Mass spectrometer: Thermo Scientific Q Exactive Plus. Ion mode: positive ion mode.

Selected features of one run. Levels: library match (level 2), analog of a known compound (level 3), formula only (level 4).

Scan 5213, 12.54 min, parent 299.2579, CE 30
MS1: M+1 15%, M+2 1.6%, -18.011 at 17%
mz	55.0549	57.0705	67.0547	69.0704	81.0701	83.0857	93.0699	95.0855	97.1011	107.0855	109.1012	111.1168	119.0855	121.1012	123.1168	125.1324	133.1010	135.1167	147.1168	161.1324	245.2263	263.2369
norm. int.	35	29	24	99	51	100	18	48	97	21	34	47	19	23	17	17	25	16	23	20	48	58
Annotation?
The ion is C18H35O3+. Confidence 1.00.
Peaks: 55.0549 C4H7+; 57.0705 C4H9+; 67.0547 C5H7+; 69.0704 C5H9+; 81.0701 C6H9+; 83.0857 C6H11+; 93.0699 C7H9+; 95.0855 C7H11+; 97.1011 C7H13+; 107.0855 C8H11+ loss of C10H24O3; 109.1012 C8H13+ loss of C10H22O3; 111.1168 C8H15+ loss of C10H20O3; 119.0855 C9H11+ loss of C9H24O3; 121.1012 C9H13+ loss of C9H22O3; 123.1168 C9H15+ loss of C9H20O3; 125.1324 C9H17+ loss of C9H18O3; 135.1167 C10H15+ loss of C8H20O3; 147.1168 C11H15+ loss of C7H20O3; 161.1324 C12H17+ loss of C6H18O3; 245.2263 C18H29+ loss of 3 H2O; 263.2369 C18H31O+ loss of 2 H2O

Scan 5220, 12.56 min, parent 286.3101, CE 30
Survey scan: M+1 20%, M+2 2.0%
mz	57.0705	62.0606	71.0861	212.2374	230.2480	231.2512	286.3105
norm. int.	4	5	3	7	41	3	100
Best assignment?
The ion is C18H40NO+. Confidence 1.00.
Peaks: 57.0705 C4H9+; 62.0606 C2H8NO+; 71.0861 C5H11+; 212.2374 C14H30N+ loss of C4H10O; 230.2480 C14H32NO+ loss of C4H8; 286.3105 C18H40NO+ precursor

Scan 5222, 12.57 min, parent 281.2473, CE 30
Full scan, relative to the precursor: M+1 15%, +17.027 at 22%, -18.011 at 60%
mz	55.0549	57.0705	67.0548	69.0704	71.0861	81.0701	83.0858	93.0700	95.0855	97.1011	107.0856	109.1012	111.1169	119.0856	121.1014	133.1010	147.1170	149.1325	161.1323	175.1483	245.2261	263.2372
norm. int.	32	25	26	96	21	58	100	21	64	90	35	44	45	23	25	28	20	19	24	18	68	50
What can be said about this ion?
The ion is C18H33O2+. Likely class: Fatty Acyls. Confidence 1.00.
Peaks: 55.0549 C4H7+; 57.0705 C4H9+; 67.0548 C5H7+; 69.0704 C5H9+; 71.0861 C5H11+; 81.0701 C6H9+; 83.0858 C6H11+ loss of C12H22O2; 93.0700 C7H9+ loss of C11H24O2; 95.0855 C7H11+ loss of C11H22O2; 97.1011 C7H13+ loss of C11H20O2; 107.0856 C8H11+ loss of C10H22O2; 109.1012 C8H13+ loss of C10H20O2; 111.1169 C8H15+ loss of C10H18O2; 119.0856 C9H11+ loss of C9H22O2; 121.1014 C9H13+ loss of C9H20O2; 147.1170 C11H15+ loss of C7H18O2; 149.1325 C11H17+ loss of C7H16O2; 245.2261 C18H29+ loss of 2 H2O; 263.2372 C18H31O+ loss of H2O

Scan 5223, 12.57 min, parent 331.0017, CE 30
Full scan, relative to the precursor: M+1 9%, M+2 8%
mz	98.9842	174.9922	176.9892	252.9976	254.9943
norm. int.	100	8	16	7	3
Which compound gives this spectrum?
No annotation.

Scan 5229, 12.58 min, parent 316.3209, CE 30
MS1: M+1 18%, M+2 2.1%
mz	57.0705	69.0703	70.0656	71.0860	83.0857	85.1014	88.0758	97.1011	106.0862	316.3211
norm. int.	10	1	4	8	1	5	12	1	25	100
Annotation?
The ion is C19H42NO2+. Confidence 1.00.
Peaks: 57.0705 C4H9+; 71.0860 C5H11+; 85.1014 C6H13+; 316.3211 C19H42NO2+ precursor

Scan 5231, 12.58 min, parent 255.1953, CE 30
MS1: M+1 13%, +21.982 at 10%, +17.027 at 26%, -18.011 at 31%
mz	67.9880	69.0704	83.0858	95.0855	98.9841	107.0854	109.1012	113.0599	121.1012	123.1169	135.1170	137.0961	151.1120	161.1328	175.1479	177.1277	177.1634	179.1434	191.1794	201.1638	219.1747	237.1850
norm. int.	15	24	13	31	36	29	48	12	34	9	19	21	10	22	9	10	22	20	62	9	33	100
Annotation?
The ion is C15H27O3+. Confidence 1.00.
Peaks: 69.0704 C5H9+ loss of C10H18O3; 83.0858 C6H11+ loss of C9H16O3; 95.0855 C7H11+ loss of C8H16O3; 107.0854 C8H11+ loss of C7H16O3; 109.1012 C8H13+ loss of C7H14O3; 113.0599 C6H9O2+ loss of C9H18O; 121.1012 C9H13+ loss of C6H14O3; 123.1169 C9H15+ loss of C6H12O3; 135.1170 C10H15+ loss of C5H12O3; 137.0961 C9H13O+ loss of C6H14O2; 151.1120 C10H15O+ loss of C5H12O2; 161.1328 C12H17+ loss of C3H10O3; 175.1479 C13H19+ loss of C2H8O3; 177.1277 C12H17O+ loss of C3H10O2; 177.1634 C13H21+ loss of C2H6O3; 179.1434 C12H19O+ loss of C3H8O2; 191.1794 C14H23+ loss of CH2O2 + H2O; 201.1638 C15H21+ loss of 3 H2O; 219.1747 C15H23O+ loss of 2 H2O; 237.1850 C15H25O2+ loss of H2O

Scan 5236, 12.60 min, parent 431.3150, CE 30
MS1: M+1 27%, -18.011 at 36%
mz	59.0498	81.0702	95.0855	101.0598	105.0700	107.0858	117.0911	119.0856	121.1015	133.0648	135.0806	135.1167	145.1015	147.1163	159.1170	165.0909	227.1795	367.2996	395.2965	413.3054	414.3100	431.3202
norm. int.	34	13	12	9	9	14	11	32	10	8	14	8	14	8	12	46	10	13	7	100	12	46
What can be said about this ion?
The ion is C27H43O4+. Likely class: Steroids and steroid derivatives. Confidence 1.00.
Peaks: 59.0498 C3H7O+; 81.0702 C6H9+; 95.0855 C7H11+; 101.0598 C5H9O2+; 105.0700 C8H9+; 107.0858 C8H11+; 117.0911 C6H13O2+; 119.0856 C9H11+; 121.1015 C9H13+; 133.0648 C9H9O+; 135.0806 C9H11O+; 135.1167 C10H15+; 145.1015 C11H13+; 147.1163 C11H15+; 159.1170 C12H15+; 165.0909 C10H13O2+; 227.1795 C17H23+; 367.2996 C26H39O+ loss of CH2O2 + H2O; 413.3054 C27H41O3+ loss of H2O; 431.3202 C27H43O4+ precursor

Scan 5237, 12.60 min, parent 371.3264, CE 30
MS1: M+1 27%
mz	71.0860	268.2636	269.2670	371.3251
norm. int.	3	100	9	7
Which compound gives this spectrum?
[M]+ of Myristamidopropyl betaine (C21H43N2O3); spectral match. CCCCCCCCCCCCCC(=O)NCCC[N+](C)(C)CC(=O)O Chain isomers are possible.
Peaks: 71.0860 C5H11+; 268.2636 C17H34NO+ loss of C4H9NO2; 371.3251 C21H43N2O3+ precursor

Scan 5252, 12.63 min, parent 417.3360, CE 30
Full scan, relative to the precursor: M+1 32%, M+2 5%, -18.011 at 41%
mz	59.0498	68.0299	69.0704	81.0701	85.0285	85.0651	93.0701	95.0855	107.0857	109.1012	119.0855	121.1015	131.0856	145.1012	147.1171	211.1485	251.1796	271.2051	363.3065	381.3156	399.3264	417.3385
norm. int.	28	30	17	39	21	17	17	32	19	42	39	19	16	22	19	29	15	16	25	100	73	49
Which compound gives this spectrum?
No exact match. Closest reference: Deoxycholic acid, CC(CCC(=O)O)C1CCC2C3CCC4CC(O)CCC4(C)C3CC(O)C12C ([M+H-H2O]+ 375.2894), shifted by +42.0470 (+C3H6). 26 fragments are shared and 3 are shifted. Ion formula C27H45O3+. The scaffold is a hypothesis.
Peaks: 69.0704 C5H9+; 81.0701 C6H9+; 85.0651 C5H9O+; 93.0701 C7H9+; 95.0855 C7H11+; 107.0857 C8H11+; 109.1012 C8H13+; 119.0855 C9H11+; 121.1015 C9H13+; 131.0856 C10H11+; 145.1012 C11H13+; 147.1171 C11H15+; 211.1485 C16H19+; 381.3156 C27H41O+ loss of 2 H2O; 399.3264 C27H43O2+ loss of H2O; 417.3385 C27H45O3+ precursor

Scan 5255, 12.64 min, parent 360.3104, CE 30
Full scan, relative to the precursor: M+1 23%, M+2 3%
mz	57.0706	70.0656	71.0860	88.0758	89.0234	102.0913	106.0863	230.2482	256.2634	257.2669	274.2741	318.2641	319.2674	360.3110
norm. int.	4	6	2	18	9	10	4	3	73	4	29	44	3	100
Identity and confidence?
Best ion formula, uncertain: C20H42NO4+. This ion alone may not settle the call. Confidence 0.68.
Peaks: 57.0706 C4H9+; 70.0656 C4H8N+; 88.0758 C4H10NO+; 89.0234 C3H5O3+; 102.0913 C5H12NO+; 106.0863 C4H12NO2+; 230.2482 C14H32NO+ loss of C6H10O3; 256.2634 C16H34NO+ loss of C4H8O3; 274.2741 C16H36NO2+ loss of C4H6O2; 318.2641 C17H36NO4+ loss of C3H6; 360.3110 C20H42NO4+ precursor

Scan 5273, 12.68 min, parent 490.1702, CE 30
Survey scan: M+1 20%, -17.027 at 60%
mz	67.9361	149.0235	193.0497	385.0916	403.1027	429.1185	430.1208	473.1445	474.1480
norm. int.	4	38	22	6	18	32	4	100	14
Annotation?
Likely formula C24H24O10 ([M+NH4]+, ion C24H28NO10+). Likely class: Carboxylic acids and derivatives. Confidence 0.96.
Peaks: 149.0235 C8H5O3+; 193.0497 C10H9O4+; 385.0916 C20H17O8+ loss of C4H11NO2; 403.1027 C20H19O9+ loss of C4H9NO; 429.1185 C22H21O9+ loss of C2H7NO; 473.1445 C24H25O10+ loss of NH3
Chance of each structure for C24H24O10 [M+NH4]+: O=C1OCCOCCOC(=O)c2ccc(cc2)C(=O)OCCOCCOC(=O)c2ccc1cc2 0.22; O=C1OCCOCCOC(=O)c2cccc(c2)C(=O)OCCOCCOC(=O)c2cccc1c2 0.13; O=C1OCCOCCOC(=O)c2ccccc2C(=O)OCCOCCOC(=O)c2ccccc21 0.05; not listed 0.60

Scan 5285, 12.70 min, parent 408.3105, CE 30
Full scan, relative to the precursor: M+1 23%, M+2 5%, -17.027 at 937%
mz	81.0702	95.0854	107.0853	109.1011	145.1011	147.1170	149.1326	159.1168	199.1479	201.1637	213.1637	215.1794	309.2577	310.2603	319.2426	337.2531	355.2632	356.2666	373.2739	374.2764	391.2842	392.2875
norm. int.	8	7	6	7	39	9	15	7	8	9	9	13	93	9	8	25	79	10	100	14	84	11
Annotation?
[M+NH4]+ of C24H38O4. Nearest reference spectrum 12-Ketolithocholic acid, CC(CCC(=O)O)C1CCC2C3CCC4CC(O)CCC4(C)C3CC(=O)C12C; the fit is partial, so an isomer is as likely. Class: Lipids and lipid-like molecules > Steroids and steroid derivatives.
Peaks: 81.0702 C6H9+; 95.0854 C7H11+; 107.0853 C8H11+; 109.1011 C8H13+; 145.1011 C11H13+; 147.1170 C11H15+; 149.1326 C11H17+; 159.1168 C12H15+; 199.1479 C15H19+; 201.1637 C15H21+; 213.1637 C16H21+ loss of C8H21NO4; 215.1794 C16H23+ loss of C8H19NO4; 309.2577 C23H33+ loss of CH9NO4; 337.2531 C24H33O+ loss of H9NO3; 355.2632 C24H35O2+ loss of 2 H2O + NH3; 373.2739 C24H37O3+ loss of H2O + NH3; 391.2842 C24H39O4+ loss of NH3

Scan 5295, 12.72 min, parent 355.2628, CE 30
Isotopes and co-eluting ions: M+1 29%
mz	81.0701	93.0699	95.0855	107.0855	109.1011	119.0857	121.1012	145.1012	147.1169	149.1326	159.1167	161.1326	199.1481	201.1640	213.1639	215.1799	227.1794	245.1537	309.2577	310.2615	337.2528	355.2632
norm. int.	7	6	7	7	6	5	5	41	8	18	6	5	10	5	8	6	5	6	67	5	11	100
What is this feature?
The ion is C24H35O2+. Likely class: Steroids and steroid derivatives. Confidence 1.00.
Peaks: 81.0701 C6H9+; 93.0699 C7H9+; 95.0855 C7H11+; 107.0855 C8H11+; 109.1011 C8H13+; 119.0857 C9H11+; 121.1012 C9H13+; 145.1012 C11H13+; 147.1169 C11H15+; 149.1326 C11H17+; 159.1167 C12H15+ loss of C12H20O2; 161.1326 C12H17+ loss of C12H18O2; 199.1481 C15H19+ loss of C9H16O2; 201.1640 C15H21+ loss of C9H14O2; 213.1639 C16H21+ loss of C8H14O2; 215.1799 C16H23+ loss of C8H12O2; 227.1794 C17H23+ loss of C7H12O2; 245.1537 C16H21O2+ loss of C8H14; 309.2577 C23H33+ loss of CH2O2; 337.2528 C24H33O+ loss of H2O; 355.2632 C24H35O2+ precursor

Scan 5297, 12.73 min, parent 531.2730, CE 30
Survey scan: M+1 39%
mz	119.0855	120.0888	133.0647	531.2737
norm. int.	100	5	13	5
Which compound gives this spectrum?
Unknown.

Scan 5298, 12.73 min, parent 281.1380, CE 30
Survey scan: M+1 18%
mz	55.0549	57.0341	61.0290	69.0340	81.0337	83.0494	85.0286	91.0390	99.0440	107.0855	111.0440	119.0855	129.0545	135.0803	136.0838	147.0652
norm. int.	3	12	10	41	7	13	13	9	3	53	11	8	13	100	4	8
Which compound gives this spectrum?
The ion is C15H21O5+. Confidence 1.00.
Peaks: 57.0341 C3H5O+; 61.0290 C2H5O2+; 69.0340 C4H5O+; 81.0337 C5H5O+; 83.0494 C5H7O+ loss of C10H14O4; 85.0286 C4H5O2+ loss of C11H16O3; 91.0390 C3H7O3+ loss of C12H14O2; 107.0855 C8H11+ loss of C7H10O5; 111.0440 C6H7O2+ loss of C9H14O3; 119.0855 C9H11+ loss of C6H10O5; 129.0545 C6H9O3+ loss of C9H12O2; 135.0803 C9H11O+ loss of C6H10O4; 147.0652 C6H11O4+ loss of C9H10O
Chance of each structure for C15H22O6 [M+H-H2O]+: Cc1ccc(C2OC(CO)C(O)C(C(O)CO)O2)cc1C 0.27; Cc1ccc(C2OCC(O)C(C(O)C(O)CO)O2)cc1C 0.09; Cc1ccc(C2OCC(O)C(C(O)C(O)CO)O2)c(C)c1 0.07; not listed 0.57

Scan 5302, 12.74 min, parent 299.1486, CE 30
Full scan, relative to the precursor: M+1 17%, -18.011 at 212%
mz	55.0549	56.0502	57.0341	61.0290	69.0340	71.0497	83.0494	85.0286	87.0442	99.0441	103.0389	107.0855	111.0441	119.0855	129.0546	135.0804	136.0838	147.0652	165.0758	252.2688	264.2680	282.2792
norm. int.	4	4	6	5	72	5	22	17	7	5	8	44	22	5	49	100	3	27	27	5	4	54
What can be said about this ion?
The ion is C15H23O6+. This ion alone may not settle the call. Confidence 0.97.
Peaks: 55.0549 C4H7+; 57.0341 C3H5O+; 61.0290 C2H5O2+; 69.0340 C4H5O+; 71.0497 C4H7O+; 83.0494 C5H7O+; 85.0286 C4H5O2+; 87.0442 C4H7O2+; 99.0441 C5H7O2+; 103.0389 C4H7O3+ loss of C11H16O3; 107.0855 C8H11+ loss of C7H12O6; 111.0441 C6H7O2+ loss of C9H16O4; 119.0855 C9H11+ loss of C6H12O6; 129.0546 C6H9O3+ loss of C9H14O3; 135.0804 C9H11O+ loss of C6H12O5; 147.0652 C6H11O4+ loss of C9H12O2; 165.0758 C6H13O5+ loss of C9H10O

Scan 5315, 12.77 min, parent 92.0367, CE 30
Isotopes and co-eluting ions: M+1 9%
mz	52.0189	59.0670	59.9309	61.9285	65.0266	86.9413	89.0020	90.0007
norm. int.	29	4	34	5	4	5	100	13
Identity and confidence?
Unassigned.

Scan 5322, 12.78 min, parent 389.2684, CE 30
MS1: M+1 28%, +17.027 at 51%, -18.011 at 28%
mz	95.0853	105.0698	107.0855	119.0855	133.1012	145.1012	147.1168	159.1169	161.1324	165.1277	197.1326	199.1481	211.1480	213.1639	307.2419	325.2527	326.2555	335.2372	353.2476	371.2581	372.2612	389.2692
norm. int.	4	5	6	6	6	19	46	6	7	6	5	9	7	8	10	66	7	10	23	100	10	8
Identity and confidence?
The ion is C24H37O4+. Likely class: Steroids and steroid derivatives. Confidence 1.00.
Peaks: 95.0853 C7H11+; 105.0698 C8H9+; 107.0855 C8H11+; 119.0855 C9H11+; 145.1012 C11H13+; 147.1168 C11H15+; 159.1169 C12H15+; 161.1324 C12H17+; 165.1277 C11H17O+; 197.1326 C15H17+ loss of C9H20O4; 199.1481 C15H19+ loss of C9H18O4; 211.1480 C16H19+ loss of C8H18O4; 213.1639 C16H21+ loss of C8H16O4; 307.2419 C23H31+ loss of CH6O4; 325.2527 C23H33O+ loss of CH2O2 + H2O; 335.2372 C24H31O+ loss of 3 H2O; 353.2476 C24H33O2+ loss of 2 H2O; 371.2581 C24H35O3+ loss of H2O; 389.2692 C24H37O4+ precursor

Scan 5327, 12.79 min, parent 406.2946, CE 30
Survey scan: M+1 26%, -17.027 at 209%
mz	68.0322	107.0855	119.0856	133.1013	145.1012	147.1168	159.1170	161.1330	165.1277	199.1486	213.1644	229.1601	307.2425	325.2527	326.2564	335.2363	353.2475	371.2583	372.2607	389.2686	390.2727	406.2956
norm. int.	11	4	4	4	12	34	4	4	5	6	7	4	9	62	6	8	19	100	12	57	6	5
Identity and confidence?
Likely formula C24H36O4 ([M+NH4]+, ion C24H40NO4+). Likely class: Steroids and steroid derivatives. Confidence 0.97.
Peaks: 107.0855 C8H11+; 145.1012 C11H13+; 147.1168 C11H15+; 159.1170 C12H15+; 165.1277 C11H17O+; 199.1486 C15H19+; 213.1644 C16H21+ loss of C8H19NO4; 307.2425 C23H31+ loss of CH9NO4; 325.2527 C23H33O+ loss of CH7NO3; 335.2363 C24H31O+ loss of H9NO3; 353.2475 C24H33O2+ loss of 2 H2O + NH3; 371.2583 C24H35O3+ loss of H2O + NH3; 389.2686 C24H37O4+ loss of NH3; 406.2956 C24H40NO4+ precursor
Chance of each structure for C24H36O4 [M+NH4]+: 3,12-Diketocholanic acid, CC(CCC(=O)O)C1CCC2C3CCC4CC(=O)CCC4(C)C3CC(=O)C12C 0.45; 3,7-Diketocholanic acid, CC(CCC(=O)O)C1CCC2C3C(=O)CC4CC(=O)CCC4(C)C3CCC12C 0.07; not listed 0.48

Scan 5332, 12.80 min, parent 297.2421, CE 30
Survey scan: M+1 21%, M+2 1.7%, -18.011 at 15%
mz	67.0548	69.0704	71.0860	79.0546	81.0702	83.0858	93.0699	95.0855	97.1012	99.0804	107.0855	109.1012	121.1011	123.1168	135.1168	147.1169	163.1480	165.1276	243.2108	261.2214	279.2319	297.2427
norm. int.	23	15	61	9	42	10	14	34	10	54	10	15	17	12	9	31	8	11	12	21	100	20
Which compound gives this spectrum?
The ion is C18H33O3+. Confidence 1.00.
Peaks: 67.0548 C5H7+; 69.0704 C5H9+; 71.0860 C5H11+; 79.0546 C6H7+; 81.0702 C6H9+; 83.0858 C6H11+; 93.0699 C7H9+; 95.0855 C7H11+; 97.1012 C7H13+; 99.0804 C6H11O+ loss of C12H22O2; 107.0855 C8H11+ loss of C10H22O3; 109.1012 C8H13+ loss of C10H20O3; 121.1011 C9H13+ loss of C9H20O3; 123.1168 C9H15+ loss of C9H18O3; 135.1168 C10H15+ loss of C8H18O3; 147.1169 C11H15+ loss of C7H18O3; 163.1480 C12H19+ loss of C6H14O3; 165.1276 C11H17O+ loss of C7H16O2; 243.2108 C18H27+ loss of 3 H2O; 261.2214 C18H29O+ loss of 2 H2O; 279.2319 C18H31O2+ loss of H2O; 297.2427 C18H33O3+ precursor

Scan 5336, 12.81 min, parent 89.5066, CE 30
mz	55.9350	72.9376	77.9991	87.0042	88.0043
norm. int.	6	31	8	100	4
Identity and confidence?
Unknown.

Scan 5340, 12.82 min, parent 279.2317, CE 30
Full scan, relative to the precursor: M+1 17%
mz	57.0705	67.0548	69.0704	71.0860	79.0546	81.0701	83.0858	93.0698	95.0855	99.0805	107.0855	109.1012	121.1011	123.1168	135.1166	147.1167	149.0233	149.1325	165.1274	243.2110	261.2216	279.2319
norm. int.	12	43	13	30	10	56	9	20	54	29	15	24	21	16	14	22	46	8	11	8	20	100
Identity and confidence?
The ion is C18H31O2+. Likely class: Fatty Acyls. Confidence 1.00.
Peaks: 57.0705 C4H9+; 67.0548 C5H7+; 69.0704 C5H9+; 71.0860 C5H11+; 79.0546 C6H7+; 81.0701 C6H9+ loss of C12H22O2; 83.0858 C6H11+ loss of C12H20O2; 93.0698 C7H9+ loss of C11H22O2; 95.0855 C7H11+ loss of C11H20O2; 99.0805 C6H11O+ loss of C12H20O; 107.0855 C8H11+ loss of C10H20O2; 109.1012 C8H13+ loss of C10H18O2; 121.1011 C9H13+ loss of C9H18O2; 123.1168 C9H15+ loss of C9H16O2; 135.1166 C10H15+ loss of C8H16O2; 147.1167 C11H15+ loss of C7H16O2; 149.1325 C11H17+ loss of C7H14O2; 165.1274 C11H17O+ loss of C7H14O; 243.2110 C18H27+ loss of 2 H2O; 261.2216 C18H29O+ loss of H2O; 279.2319 C18H31O2+ precursor

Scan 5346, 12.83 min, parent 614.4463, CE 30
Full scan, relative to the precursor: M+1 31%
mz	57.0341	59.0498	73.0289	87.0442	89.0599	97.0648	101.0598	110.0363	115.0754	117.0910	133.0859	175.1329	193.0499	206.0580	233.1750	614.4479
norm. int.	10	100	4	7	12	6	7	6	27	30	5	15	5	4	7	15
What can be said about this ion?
Likely formula C30H60O11 ([M+NH4]+, ion C30H64NO11+). Likely class: Organooxygen compounds. Confidence 0.92.
Peaks: 57.0341 C3H5O+; 59.0498 C3H7O+; 73.0289 C3H5O2+; 87.0442 C4H7O2+; 89.0599 C4H9O2+; 97.0648 C6H9O+; 101.0598 C5H9O2+; 115.0754 C6H11O2+; 117.0910 C6H13O2+; 175.1329 C9H19O3+; 193.0499 C10H9O4+; 233.1750 C12H25O4+; 614.4479 C30H64NO11+ precursor
Chance of each structure for C30H60O11 [M+NH4]+: CC(O)COC(C)COC(C)COC(C)COC(C)COC(C)COC(C)COC(C)COC(C)COCC1CO1 (in silico) 0.16; CC(CO)OCC(C)OCC(C)OCC(C)OCC(C)OCC(C)OCC(C)OCC(C)OCC(C)OCC1CO1 (in silico) 0.06; not listed 0.78

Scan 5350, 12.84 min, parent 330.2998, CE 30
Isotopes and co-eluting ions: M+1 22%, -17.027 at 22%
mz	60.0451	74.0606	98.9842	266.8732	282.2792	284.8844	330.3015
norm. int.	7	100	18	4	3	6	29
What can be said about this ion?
The ion is C19H40NO3+. Confidence 0.99.
Peaks: 60.0451 C2H6NO+; 74.0606 C3H8NO+; 330.3015 C19H40NO3+ precursor

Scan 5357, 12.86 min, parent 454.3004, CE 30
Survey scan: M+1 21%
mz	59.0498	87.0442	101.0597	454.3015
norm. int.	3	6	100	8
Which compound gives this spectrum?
Formula only (level 4): C21H40O9, [M+NH4]+.
Peaks: 87.0442 C4H7O2+; 101.0597 C5H9O2+; 454.3015 C21H44NO9+ precursor
